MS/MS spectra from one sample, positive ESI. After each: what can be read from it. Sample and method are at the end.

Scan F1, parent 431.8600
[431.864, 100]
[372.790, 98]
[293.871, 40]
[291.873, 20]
Unknown. Retention 4.1 min.

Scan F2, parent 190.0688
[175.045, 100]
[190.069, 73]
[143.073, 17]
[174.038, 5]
Composition C11H12NS+; not identified further. Retention 4.2 min.

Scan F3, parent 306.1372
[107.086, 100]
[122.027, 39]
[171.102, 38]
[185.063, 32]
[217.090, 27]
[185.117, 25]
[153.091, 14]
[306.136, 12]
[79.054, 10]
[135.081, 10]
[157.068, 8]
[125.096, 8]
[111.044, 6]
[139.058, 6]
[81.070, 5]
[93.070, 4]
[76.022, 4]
Composition C13H24NO5S+; not identified further. Retention 4.2 min.

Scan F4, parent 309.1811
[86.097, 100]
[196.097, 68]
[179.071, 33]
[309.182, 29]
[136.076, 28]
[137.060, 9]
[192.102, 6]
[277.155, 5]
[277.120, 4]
Level 3: related to the [M+H]+ ion of Ile-Tyr, CCC(C)C(N)C(=O)NC(Cc1ccc(O)cc1)C(=O)O, with +CH2 (+14.0157 Da). That gives C16H24N2O4 ([M+H]+). Reads as one more CH2 (methylated form or homolog). The link is tentative. Retention 4.2 min.

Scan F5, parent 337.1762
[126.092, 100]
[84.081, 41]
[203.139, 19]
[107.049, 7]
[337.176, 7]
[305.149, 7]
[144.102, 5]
Ion C17H25N2O5+, likely [M+H]+ of C17H24N2O5; structure open. Class: Carboxylic acids and derivatives. Retention 4.2 min.

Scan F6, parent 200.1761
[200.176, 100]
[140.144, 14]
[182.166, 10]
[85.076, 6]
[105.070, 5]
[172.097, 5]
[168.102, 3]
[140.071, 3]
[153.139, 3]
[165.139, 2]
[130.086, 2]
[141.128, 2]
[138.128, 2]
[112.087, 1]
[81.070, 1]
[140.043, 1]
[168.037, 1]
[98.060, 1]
Composition C10H22N3O+; not identified further. Retention 4.2 min.

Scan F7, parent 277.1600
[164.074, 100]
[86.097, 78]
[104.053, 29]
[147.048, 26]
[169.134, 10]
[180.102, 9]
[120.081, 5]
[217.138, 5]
Ion C12H25N2O3S+, likely [M+H]+ of C12H24N2O3S; structure open. Class: Carboxylic acids and derivatives. Retention 4.2 min.
Chance of each structure for C12H24N2O3S [M+H]+: COC(=O)C(CCSC)NC(=O)C(N)CC(C)C (in silico) (0.12) | not listed (0.88)

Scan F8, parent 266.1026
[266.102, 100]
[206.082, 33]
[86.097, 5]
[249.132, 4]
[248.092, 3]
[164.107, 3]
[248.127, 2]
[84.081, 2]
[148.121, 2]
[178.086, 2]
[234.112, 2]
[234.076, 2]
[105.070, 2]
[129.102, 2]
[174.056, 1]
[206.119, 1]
Composition C13H16NO5+; not identified further. Retention 4.2 min.

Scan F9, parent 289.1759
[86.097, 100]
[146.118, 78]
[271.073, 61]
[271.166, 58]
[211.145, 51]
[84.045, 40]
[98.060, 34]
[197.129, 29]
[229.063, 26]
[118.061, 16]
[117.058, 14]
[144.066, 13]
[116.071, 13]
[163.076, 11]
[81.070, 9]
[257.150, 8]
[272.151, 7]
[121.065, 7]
Ion C13H25N2O5+, likely [M+H]+ of C13H24N2O5; structure open. Class: Carboxylic acids and derivatives. Retention 4.3 min.

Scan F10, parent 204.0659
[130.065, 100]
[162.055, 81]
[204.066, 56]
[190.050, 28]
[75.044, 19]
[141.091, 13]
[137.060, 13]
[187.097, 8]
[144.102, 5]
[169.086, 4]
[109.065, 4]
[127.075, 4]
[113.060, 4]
Ion C11H10NO3+, likely [M+H]+ of C11H9NO3; structure open. Retention 4.3 min.
Chance of each structure for C11H9NO3 [M+H]+: Indole-3-pyrubate, O=C(O)C(=O)Cc1c[nH]c2ccccc12 (0.07) | methyl 4-oxo-1H-quinoline-2-carboxylate, COC(=O)c1cc(=O)c2ccccc2[nH]1 (0.04) | not listed (0.89)

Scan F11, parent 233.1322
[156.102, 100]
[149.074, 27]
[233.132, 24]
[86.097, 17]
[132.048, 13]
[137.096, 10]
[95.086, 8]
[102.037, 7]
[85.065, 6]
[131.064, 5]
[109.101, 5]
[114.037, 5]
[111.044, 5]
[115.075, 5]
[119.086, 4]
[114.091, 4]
Ion C10H21N2O2S+, likely [M+H]+ of C10H20N2O2S; structure open. Class: Carboxylic acids and derivatives. Retention 4.3 min.
Chance of each structure for C10H20N2O2S [M+H]+: CC(C)CC(=O)NCCC(=O)NCCS (in silico) (0.13) | not listed (0.87)

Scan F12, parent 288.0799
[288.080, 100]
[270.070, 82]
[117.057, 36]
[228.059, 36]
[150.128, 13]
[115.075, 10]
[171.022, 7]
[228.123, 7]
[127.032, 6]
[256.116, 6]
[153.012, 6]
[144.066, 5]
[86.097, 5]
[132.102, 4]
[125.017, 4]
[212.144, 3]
Ion C14H14N3O2S+, likely [M+H]+ of C14H13N3O2S; structure open. Retention 4.3 min.

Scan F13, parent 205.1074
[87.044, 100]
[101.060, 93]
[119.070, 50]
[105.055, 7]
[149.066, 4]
Ion C9H17O5+, likely [M+H]+ of C9H16O5; structure open. Retention 4.5 min.

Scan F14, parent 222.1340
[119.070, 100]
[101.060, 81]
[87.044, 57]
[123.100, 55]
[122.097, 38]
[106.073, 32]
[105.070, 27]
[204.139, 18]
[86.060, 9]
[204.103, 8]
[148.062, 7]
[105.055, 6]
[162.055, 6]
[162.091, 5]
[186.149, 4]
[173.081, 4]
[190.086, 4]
Composition C9H20NO5+; not identified further. Retention 4.5 min.

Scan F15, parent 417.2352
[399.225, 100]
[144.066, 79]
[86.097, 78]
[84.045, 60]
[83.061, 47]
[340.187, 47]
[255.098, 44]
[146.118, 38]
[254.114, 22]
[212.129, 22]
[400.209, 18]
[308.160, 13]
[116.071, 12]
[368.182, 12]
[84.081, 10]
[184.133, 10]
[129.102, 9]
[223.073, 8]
Ion C18H33N4O7+, likely [M+H]+ of C18H32N4O7; structure open. Retention 4.5 min.

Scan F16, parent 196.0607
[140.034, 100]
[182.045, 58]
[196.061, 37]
Composition C9H10NO4+; not identified further. Class: Pyridines and derivatives. Retention 4.6 min.

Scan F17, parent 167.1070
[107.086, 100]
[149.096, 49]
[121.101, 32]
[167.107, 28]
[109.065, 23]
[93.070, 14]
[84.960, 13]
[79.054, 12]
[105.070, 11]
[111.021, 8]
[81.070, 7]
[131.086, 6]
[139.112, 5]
Composition C10H15O2+; not identified further. Possibly formed in the source. Retention 4.6 min.

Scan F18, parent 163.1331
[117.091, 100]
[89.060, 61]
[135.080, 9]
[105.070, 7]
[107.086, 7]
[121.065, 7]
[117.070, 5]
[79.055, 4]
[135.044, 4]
Ion C8H19O3+, likely [M+H]+ of C8H18O3; structure open. Retention 4.6 min.
Chance of each structure for C8H18O3 [M+H]+: Diethylene glycol diethyl ether, CCOCCOCCOCC (0.31) | 2,2-diethoxy-1-methoxypropane, CCOC(C)(COC)OCC (0.12) | 1,1,2-triethoxyethane, CCOCC(OCC)OCC (0.05) | 1,1-diethoxy-3-methoxypropane, CCOC(CCOC)OCC (0.03) | 1,1-diethoxy-2-methoxypropane, CCOC(OCC)C(C)OC (0.03) | not listed (0.46)

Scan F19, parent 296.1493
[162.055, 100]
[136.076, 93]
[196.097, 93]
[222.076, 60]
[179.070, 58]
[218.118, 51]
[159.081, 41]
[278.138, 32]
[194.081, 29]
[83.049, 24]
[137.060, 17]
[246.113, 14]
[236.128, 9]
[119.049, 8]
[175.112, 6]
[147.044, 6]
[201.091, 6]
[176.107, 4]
Ion C15H22NO5+, likely [M+H]+ of C15H21NO5; structure open. Class: Carboxylic acids and derivatives. Retention 4.6 min.

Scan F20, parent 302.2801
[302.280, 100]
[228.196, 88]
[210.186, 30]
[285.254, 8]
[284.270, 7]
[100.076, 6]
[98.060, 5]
Best formula C16H35N3O2 as [M+H]+; not identified further. Retention 4.7 min.

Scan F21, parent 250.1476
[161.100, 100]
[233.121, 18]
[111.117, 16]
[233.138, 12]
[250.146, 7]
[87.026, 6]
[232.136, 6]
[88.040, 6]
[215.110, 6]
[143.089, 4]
Composition C11H24NO3S+; not identified further. Class: Carboxylic acids and derivatives. Retention 4.8 min.

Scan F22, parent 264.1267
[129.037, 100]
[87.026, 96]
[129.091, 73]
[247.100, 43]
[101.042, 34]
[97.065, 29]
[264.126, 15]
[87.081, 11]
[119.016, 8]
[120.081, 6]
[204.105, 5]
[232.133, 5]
Best ion formula, uncertain: C11H22NO4S+. Retention 4.8 min.

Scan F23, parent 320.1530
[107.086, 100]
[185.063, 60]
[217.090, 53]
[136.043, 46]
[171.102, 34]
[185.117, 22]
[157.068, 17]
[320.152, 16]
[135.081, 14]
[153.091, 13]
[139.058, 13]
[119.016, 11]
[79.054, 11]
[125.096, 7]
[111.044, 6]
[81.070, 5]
Ion C14H26NO5S+, likely [M+H]+ of C14H25NO5S; structure open. Class: Carboxylic acids and derivatives. Retention 4.8 min.

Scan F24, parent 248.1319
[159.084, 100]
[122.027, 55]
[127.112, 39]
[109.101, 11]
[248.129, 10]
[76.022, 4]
Ion C11H22NO3S+, likely [M+H]+ of C11H21NO3S; structure open. Class: Carboxylic acids and derivatives. Retention 4.9 min.
Chance of each structure for C11H21NO3S [M+H]+: CCCCCC(=O)CCSCC(N)C(=O)O (in silico) (0.10) | not listed (0.90)

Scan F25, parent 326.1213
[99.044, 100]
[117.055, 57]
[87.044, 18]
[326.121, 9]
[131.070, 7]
Ion C13H21NNaO7+, likely [M+Na]+ of C13H21NO7; structure open. Class: Carboxylic acids and derivatives. Another ion of the same compound would help confirm this. Retention 4.9 min.

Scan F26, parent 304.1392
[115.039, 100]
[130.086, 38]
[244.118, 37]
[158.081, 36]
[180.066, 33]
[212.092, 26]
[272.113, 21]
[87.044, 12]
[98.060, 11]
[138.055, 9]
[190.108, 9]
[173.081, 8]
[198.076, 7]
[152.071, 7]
Ion C13H22NO7+, likely [M+H]+ of C13H21NO7; structure open. Class: Carboxylic acids and derivatives. Retention 4.9 min.

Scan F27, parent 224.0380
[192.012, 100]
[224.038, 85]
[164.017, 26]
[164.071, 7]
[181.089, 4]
Ion C10H10NO3S+, likely [M+H]+ of C10H9NO3S; structure open. Retention 5.0 min.

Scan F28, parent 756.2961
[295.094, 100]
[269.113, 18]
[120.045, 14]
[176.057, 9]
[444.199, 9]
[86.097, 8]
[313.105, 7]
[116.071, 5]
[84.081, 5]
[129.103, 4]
Unknown. Retention 5.1 min.

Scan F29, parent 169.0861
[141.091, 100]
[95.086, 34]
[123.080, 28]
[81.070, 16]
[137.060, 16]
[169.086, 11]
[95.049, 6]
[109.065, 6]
Composition C9H13O3+; not identified further. Retention 5.1 min.
Chance of each structure: 4,7-dioxononanoic acid, CCC(=O)CCC(=O)CCC(=O)O as [M+H-H2O]+ (0.07) | Epoxyoxophorone, CC1(C)CC(=O)C2OC2(C)C1=O as [M+H]+ (0.04) | not listed (0.89)

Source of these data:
Source given for the study: environmental samples
MS platform: Q Exactive
Setting: coral reef, Moorea
Extract: solid-phase extraction (PPL)
Material: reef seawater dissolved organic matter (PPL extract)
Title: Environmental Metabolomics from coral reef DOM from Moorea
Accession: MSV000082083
